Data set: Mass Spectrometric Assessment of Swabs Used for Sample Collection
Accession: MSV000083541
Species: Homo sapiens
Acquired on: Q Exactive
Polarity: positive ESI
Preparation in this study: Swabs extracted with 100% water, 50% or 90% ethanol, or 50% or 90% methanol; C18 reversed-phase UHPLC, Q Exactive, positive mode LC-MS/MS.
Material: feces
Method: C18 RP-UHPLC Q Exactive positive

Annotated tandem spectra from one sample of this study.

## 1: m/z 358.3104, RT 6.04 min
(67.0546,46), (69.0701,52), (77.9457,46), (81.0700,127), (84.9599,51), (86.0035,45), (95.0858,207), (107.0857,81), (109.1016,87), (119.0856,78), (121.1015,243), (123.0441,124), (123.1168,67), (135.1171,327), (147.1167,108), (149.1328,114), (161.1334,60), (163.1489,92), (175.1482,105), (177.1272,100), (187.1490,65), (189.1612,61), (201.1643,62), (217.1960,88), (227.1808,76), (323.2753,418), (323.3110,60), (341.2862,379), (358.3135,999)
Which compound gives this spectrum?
Unknown.

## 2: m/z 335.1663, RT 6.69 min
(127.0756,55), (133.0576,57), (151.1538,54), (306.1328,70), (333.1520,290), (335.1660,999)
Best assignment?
No confident match or formula.

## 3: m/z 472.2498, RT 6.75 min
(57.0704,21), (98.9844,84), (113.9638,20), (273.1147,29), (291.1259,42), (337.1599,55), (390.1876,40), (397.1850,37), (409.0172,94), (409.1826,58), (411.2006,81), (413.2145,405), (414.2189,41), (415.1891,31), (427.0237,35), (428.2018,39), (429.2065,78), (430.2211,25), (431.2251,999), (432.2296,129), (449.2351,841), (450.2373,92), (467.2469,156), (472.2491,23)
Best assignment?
Unknown.

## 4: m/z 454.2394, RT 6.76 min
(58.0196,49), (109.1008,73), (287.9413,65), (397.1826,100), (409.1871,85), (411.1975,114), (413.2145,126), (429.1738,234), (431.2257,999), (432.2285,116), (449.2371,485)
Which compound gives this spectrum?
Not annotated.

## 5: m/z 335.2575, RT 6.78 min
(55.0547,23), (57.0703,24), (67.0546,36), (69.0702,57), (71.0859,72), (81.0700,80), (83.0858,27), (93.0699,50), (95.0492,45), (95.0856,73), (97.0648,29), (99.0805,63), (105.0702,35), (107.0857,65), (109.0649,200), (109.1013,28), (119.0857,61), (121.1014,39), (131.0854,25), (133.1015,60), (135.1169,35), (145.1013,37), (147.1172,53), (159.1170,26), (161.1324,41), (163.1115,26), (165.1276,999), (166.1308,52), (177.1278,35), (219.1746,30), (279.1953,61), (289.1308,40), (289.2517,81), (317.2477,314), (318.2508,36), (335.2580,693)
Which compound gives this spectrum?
The ion is C21H35O3+. Confidence 0.99.
Peak assignments: 69.0702 = C5H9+ | 71.0859 = C5H11+ | 81.0700 = C6H9+ | 93.0699 = C7H9+ | 95.0492 = C6H7O+ | 95.0856 = C7H11+ | 99.0805 = C6H11O+ | 107.0857 = C8H11+ | 109.0649 = C7H9O+ | 119.0857 = C9H11+ | 133.1015 = C10H13+ | 147.1172 = C11H15+ | 161.1324 = C12H17+ | 165.1276 = C11H17O+ | 279.1953 = C17H27O3+ | 289.2517 = C20H33O+ | 317.2477 = C21H33O2+ | 335.2580 = precursor
